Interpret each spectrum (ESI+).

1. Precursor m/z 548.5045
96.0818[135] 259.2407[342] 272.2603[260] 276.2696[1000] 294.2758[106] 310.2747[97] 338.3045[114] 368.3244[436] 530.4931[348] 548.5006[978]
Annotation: Composition C35H66NO3+; not identified further. (p = 0.99). Retention 11.0 min.
Peak assignments: m/z 96.0818 C6H10N+; m/z 259.2407 C19H31+; m/z 272.2603 C16H34NO2+; m/z 276.2696 C19H34N+; m/z 310.2747 C19H36NO2+; m/z 338.3045 C21H40NO2+; m/z 530.4931 C35H64NO2+; m/z 548.5006 precursor

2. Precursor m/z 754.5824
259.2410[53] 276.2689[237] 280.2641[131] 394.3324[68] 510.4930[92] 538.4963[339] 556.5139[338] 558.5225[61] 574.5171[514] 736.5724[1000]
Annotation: Lipid HexCer 37:3;O3 (C43H79NO9, [M+H]+); chains and positions are not fixed. (p = 0.95). Retention 11.0 min.
Peak assignments: m/z 259.2410 C19H31+; m/z 276.2689 C19H34N+; m/z 280.2641 C18H34NO+; m/z 394.3324 C24H44NO3+; m/z 558.5225 C37H68NO2+; m/z 574.5171 C37H68NO3+; m/z 736.5724 C43H78NO8+

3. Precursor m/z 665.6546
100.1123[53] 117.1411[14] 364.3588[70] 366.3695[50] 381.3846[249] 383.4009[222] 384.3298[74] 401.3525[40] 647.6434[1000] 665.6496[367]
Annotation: Ion C42H85N2O3+, likely [M+H]+ of C42H84N2O3; structure open. Likely class: Fatty Acyls. (p = 1.00). Retention 11.1 min.
Ranked candidates for C42H84N2O3 [M+H]+: CCCCCCCCCCCCCCCCCC(=O)NCCCCCCNC(=O)CCCCCCCCCCC(O)CCCCCC (in silico) 0.16; CCCCCCCCCCCCCCCCCC(=O)NCCCCCCNC(=O)CC(O)CCCCCCCCCCCCCCC (in silico) 0.04; not listed 0.80
Peak assignments: m/z 100.1123 C6H14N+; m/z 364.3588 C24H46NO+; m/z 381.3846 C24H49N2O+; m/z 383.4009 C24H51N2O+; m/z 647.6434 C42H83N2O2+; m/z 665.6496 precursor

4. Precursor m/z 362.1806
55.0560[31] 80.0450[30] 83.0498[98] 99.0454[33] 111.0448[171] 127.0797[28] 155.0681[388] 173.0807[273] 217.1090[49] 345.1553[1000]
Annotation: Ion C16H28NO8+, likely [M+NH4]+ of C16H24O8; structure open. (p = 0.99). Retention 11.1 min.
Ranked candidates for C16H24O8 [M+NH4]+: 1,4,11,14-tetraoxacycloicosane-5,10,15,20-tetrone, O=C1CCCCC(=O)OCCOC(=O)CCCCC(=O)OCCO1 0.33; 1,6,11,16-tetraoxacycloicosane-2,5,12,15-tetrone, O=C1CCC(=O)OCCCCOC(=O)CCC(=O)OCCCCO1 0.03; not listed 0.64
Peak assignments: m/z 83.0498 C5H7O+; m/z 111.0448 C6H7O2+; m/z 173.0807 C8H13O4+; m/z 345.1553 C16H25O8+

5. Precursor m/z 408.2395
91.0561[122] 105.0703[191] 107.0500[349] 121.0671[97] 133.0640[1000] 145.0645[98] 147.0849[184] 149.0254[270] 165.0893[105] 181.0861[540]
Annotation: Composition C22H34NO6+; not identified further. (p = 0.99). Retention 11.1 min.
Peak assignments: m/z 105.0703 C8H9+; m/z 107.0500 C7H7O+; m/z 133.0640 C9H9O+; m/z 145.0645 C10H9O+; m/z 181.0861 C10H13O3+

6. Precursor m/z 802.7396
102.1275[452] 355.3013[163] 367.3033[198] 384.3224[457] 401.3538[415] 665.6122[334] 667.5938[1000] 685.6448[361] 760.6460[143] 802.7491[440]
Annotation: Not annotated. Retention 11.2 min.

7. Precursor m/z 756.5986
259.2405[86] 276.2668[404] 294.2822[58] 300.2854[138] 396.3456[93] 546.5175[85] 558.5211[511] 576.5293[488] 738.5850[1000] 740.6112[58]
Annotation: Ion C43H82NO9+, likely [M+H]+ of C43H81NO9; structure open. (p = 0.97). Retention 11.2 min.
Peak assignments: m/z 259.2405 C19H31+; m/z 276.2668 C19H34N+; m/z 396.3456 C24H46NO3+; m/z 576.5293 C41H68O+•; m/z 738.5850 C43H80NO8+

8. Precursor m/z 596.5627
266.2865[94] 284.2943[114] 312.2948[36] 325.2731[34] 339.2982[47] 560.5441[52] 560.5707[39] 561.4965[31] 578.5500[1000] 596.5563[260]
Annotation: Ion C37H74NO4+, likely [M+H]+ of C37H73NO4; structure open. (p = 0.96). Retention 11.4 min.
Peak assignments: m/z 284.2943 C18H38NO+; m/z 560.5441 C37H70NO2+; m/z 578.5500 C37H72NO3+; m/z 596.5563 precursor

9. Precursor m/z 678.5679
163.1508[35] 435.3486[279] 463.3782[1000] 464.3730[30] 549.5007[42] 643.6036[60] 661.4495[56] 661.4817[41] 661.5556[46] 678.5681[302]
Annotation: Lipid: TG 38:3 (C41H72O6, [M+NH4]+). Retention 11.5 min.
Peak assignments: m/z 435.3486 C27H47O4+; m/z 463.3782 C29H51O4+; m/z 549.5007 C39H65O+; m/z 678.5681 precursor

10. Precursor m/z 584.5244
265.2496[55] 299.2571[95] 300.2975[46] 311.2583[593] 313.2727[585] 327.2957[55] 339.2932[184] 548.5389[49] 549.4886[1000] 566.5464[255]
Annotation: Fragments are those of a diacylglycerol. Mass fits DG 16:0_16:1, C35H66O5, as [M+NH4]+. Chain lengths come from the fragments; sn-positions and double-bond positions are open. Retention 11.5 min.
Peak assignments: m/z 299.2571 C18H35O3+; m/z 311.2583 C19H35O3+; m/z 313.2727 C19H37O3+; m/z 549.4886 C35H65O4+

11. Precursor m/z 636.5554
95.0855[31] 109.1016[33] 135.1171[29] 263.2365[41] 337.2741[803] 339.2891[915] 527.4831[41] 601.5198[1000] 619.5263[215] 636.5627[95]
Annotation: Level 3: DG 18:1_18:2 | C39H70O5 | [M+NH4]+. Retention 11.5 min.
Peak assignments: m/z 263.2365 C18H31O+; m/z 337.2741 C21H37O3+; m/z 339.2891 C21H39O3+; m/z 527.4831 C36H63O2+; m/z 601.5198 C39H69O4+; m/z 619.5263 C39H71O5+; m/z 636.5627 precursor

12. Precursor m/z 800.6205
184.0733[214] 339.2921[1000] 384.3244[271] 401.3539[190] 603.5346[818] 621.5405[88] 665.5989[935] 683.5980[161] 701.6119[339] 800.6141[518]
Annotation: The ion is best explained as C45H86NO10+. Retention 11.5 min.
Peak assignments: m/z 184.0733 C9H12O4+•; m/z 339.2921 C24H37N+•; m/z 384.3244 C26H42NO+; m/z 603.5346 C39H71O4+; m/z 621.5405 C39H73O5+

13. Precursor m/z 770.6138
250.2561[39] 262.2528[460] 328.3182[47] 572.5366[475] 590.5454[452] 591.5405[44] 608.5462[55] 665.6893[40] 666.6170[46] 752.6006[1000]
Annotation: Ion C44H84NO9+, likely [M+H]+ of C44H83NO9; structure open. (p = 0.95). Retention 11.5 min.
Peak assignments: m/z 262.2528 C18H32N+; m/z 590.5454 C42H70O+•; m/z 752.6006 C44H82NO8+

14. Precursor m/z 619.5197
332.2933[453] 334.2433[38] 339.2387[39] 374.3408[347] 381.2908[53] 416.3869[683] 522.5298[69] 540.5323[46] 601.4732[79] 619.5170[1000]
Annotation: Ion C41H67N2O2+, likely [M+H]+ of C41H66N2O2; structure open. (p = 0.91). Retention 11.6 min.
Ranked candidates for C41H66N2O2 [M+H]+: CCCCCCCCCCCCCCCC(=O)N(C(=O)Nc1c(C(C)C)cccc1C(C)C)c1c(C(C)C)cccc1C(C)C (in silico) 0.16; not listed 0.84
Peak assignments: m/z 332.2933 C22H38NO+; m/z 374.3408 C25H44NO+; m/z 381.2908 C25H37N2O+; m/z 416.3869 C28H50NO+; m/z 619.5170 precursor

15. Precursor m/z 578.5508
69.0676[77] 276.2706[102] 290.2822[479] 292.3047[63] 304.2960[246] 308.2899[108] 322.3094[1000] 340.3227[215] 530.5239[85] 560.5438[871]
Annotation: Ion C37H72NO3+, likely [M+H]+ of C37H71NO3; structure open. (p = 0.95). Retention 11.7 min.
Peak assignments: m/z 276.2706 C19H34N+; m/z 290.2822 C20H36N+; m/z 322.3094 C21H40NO+; m/z 340.3227 C21H42NO2+; m/z 560.5438 C37H70NO2+

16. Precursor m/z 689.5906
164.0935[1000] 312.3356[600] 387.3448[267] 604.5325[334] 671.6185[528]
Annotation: Unknown. Retention 11.7 min.

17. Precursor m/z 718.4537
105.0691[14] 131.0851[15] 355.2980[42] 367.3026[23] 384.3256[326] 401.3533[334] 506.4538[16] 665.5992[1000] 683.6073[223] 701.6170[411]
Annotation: No confident match or formula. Retention 11.8 min.

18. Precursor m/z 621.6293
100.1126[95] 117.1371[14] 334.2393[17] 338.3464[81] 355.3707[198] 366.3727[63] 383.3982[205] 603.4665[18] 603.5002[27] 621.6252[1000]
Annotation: Ion C40H81N2O2+, likely [M+H]+ of C40H80N2O2; structure open. (p = 0.97). Retention 11.8 min.
Ranked candidates for C40H80N2O2 [M+H]+: CCCCCCCCCCCCCCCCCC(=O)NCCCCCCNC(=O)CCCCCCCCCCCCCCC (in silico) 0.19; N-[(5R)-5-(hexadecanoylamino)hexyl]octadecanamide, CCCCCCCCCCCCCCCCCC(=O)NCCCCC(C)NC(=O)CCCCCCCCCCCCCCC 0.07; N-[(2R)-6-(hexadecanoylamino)hexan-2-yl]octadecanamide, CCCCCCCCCCCCCCCCCC(=O)NC(C)CCCCNC(=O)CCCCCCCCCCCCCCC 0.04; not listed 0.70
Peak assignments: m/z 100.1126 C6H14N+; m/z 355.3707 C22H47N2O+; m/z 366.3727 C24H48NO+; m/z 383.3982 C24H51N2O+; m/z 621.6252 precursor

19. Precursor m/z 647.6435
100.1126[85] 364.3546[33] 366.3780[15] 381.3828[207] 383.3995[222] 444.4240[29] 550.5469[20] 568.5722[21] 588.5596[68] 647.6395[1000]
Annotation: Ion C42H83N2O2+, likely [M+H]+ of C42H82N2O2; structure open. (p = 0.93). Retention 11.9 min.
Ranked candidates for C42H82N2O2 [M+H]+: CCCCCCCCC=CCCCCCCCC(=O)NCCCCC(C)NC(=O)CCCCCCCCCCCCCCCCC 0.20; CCCCCCCCC=CCCCCCCCC(=O)NCCCCCCNC(=O)CCCCCCCCCCCCCCCCC (in silico) 0.13; not listed 0.67
Peak assignments: m/z 100.1126 C6H14N+; m/z 364.3546 C24H46NO+; m/z 381.3828 C24H49N2O+; m/z 383.3995 C24H51N2O+; m/z 647.6395 precursor

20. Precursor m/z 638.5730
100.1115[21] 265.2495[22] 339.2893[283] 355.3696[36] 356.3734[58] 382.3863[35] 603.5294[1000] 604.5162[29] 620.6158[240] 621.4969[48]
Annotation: Fragments are those of a diacylglycerol. Mass fits DG 18:1_18:1, C39H72O5, as [M+NH4]+. Chain lengths come from the fragments; sn-positions and double-bond positions are open. Retention 11.9 min.
Peak assignments: m/z 339.2893 C21H39O3+

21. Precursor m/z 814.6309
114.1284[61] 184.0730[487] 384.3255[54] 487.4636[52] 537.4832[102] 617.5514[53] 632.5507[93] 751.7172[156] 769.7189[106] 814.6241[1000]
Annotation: phosphatidylcholine; PC 38:2; C46H88NO8P; [M+H]+. Only the total of carbons and double bonds is known. Retention 11.9 min.
Peak assignments: m/z 114.1284 C7H16N+; m/z 184.0730 C5H15NO4P+; m/z 384.3255 C26H42NO+; m/z 617.5514 C40H73O4+; m/z 814.6241 precursor

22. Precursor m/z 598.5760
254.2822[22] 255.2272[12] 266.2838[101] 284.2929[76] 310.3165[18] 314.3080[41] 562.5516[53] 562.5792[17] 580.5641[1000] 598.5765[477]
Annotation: Ion C37H76NO4+, likely [M+H]+ of C37H75NO4; structure open. (p = 0.99). Retention 12.1 min.
Peak assignments: m/z 266.2838 C18H36N+; m/z 284.2929 C18H38NO+; m/z 562.5516 C37H72NO2+; m/z 580.5641 C37H74NO3+; m/z 598.5765 precursor

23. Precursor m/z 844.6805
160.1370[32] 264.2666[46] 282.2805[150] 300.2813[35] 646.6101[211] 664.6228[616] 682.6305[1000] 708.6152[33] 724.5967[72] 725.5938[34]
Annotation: Ion C48H94NO10+, likely [M+H]+ of C48H93NO10; structure open. Likely class: Sphingolipids. (p = 0.96). Retention 12.2 min.
Peak assignments: m/z 264.2666 C18H34N+; m/z 282.2805 C18H36NO+; m/z 646.6101 C42H80NO3+; m/z 664.6228 C42H82NO4+; m/z 682.6305 C42H84NO5+; m/z 724.5967 C39H82NO10+

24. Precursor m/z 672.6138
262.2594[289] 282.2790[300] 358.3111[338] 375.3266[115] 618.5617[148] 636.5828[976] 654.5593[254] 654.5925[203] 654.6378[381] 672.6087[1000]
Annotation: No confident match or formula. Retention 12.2 min.

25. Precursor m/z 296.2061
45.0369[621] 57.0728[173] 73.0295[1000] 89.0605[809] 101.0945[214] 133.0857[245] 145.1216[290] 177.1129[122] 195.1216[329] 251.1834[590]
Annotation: Ion C13H30NO6+, likely [M+NH4]+ of C13H26O6; structure open. (p = 0.92). Retention 12.5 min.
Ranked candidates for C13H26O6 [M+NH4]+: CCCCOCCOCCOCCOCCOC=O (in silico) 0.22; not listed 0.78
Peak assignments: m/z 73.0295 C3H5O2+; m/z 89.0605 C4H9O2+; m/z 133.0857 C6H13O3+; m/z 145.1216 C8H17O2+; m/z 177.1129 C8H17O4+; m/z 195.1216 C8H19O5+; m/z 251.1834 C12H27O5+

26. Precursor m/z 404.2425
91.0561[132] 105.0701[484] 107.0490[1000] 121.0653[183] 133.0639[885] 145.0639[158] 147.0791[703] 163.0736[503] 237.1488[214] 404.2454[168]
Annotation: Composition C23H34NO5+; not identified further. (p = 0.98). Retention 12.5 min.
Peak assignments: m/z 105.0701 C8H9+; m/z 107.0490 C7H7O+; m/z 121.0653 C8H9O+; m/z 133.0639 C9H9O+; m/z 145.0639 C10H9O+; m/z 237.1488 C14H21O3+; m/z 404.2454 precursor

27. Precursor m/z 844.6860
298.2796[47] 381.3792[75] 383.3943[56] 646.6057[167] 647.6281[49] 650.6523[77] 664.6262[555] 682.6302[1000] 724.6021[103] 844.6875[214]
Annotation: Ion C48H94NO10+, likely [M+H]+ of C48H93NO10; structure open. (p = 0.97). Retention 12.5 min.
Peak assignments: m/z 646.6057 C46H78O+•; m/z 664.6262 C42H82NO4+; m/z 682.6302 C42H84NO5+; m/z 724.6021 C47H80O5+•; m/z 844.6875 precursor

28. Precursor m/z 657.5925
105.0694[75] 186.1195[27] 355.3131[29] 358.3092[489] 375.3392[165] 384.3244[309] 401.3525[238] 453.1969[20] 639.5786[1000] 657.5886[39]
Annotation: Ion C42H77N2O3+, likely [M+H]+ of C42H76N2O3; structure open. (p = 0.85). Retention 13.3 min.
Peak assignments: m/z 105.0694 C8H9+; m/z 358.3092 C24H40NO+; m/z 375.3392 C24H43N2O+; m/z 384.3244 C26H42NO+; m/z 401.3525 C26H45N2O+; m/z 639.5786 C42H75N2O2+; m/z 657.5886 precursor

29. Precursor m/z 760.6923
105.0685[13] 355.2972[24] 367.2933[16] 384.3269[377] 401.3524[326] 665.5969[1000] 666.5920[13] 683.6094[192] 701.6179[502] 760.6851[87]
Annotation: Unknown. Retention 13.3 min.

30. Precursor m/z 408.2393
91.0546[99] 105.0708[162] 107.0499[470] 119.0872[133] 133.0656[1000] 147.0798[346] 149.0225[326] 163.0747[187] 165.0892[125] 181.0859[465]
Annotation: Ion C22H34NO6+, likely [M+NH4]+ of C22H30O6; structure open. (p = 0.98). Retention 13.4 min.
Peak assignments: m/z 91.0546 C7H7+; m/z 105.0708 C8H9+; m/z 107.0499 C7H7O+; m/z 133.0656 C9H9O+; m/z 147.0798 C10H11O+; m/z 149.0225 C8H5O3+; m/z 163.0747 C10H11O2+; m/z 181.0859 C10H13O3+

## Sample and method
Source given for the study: unidentified soil organisms
Instrument: TripleTOF 5600
Method: positive mode, TripleTOF 5600
Material: soil
Project: Nitrogen deposition soil samples
Repository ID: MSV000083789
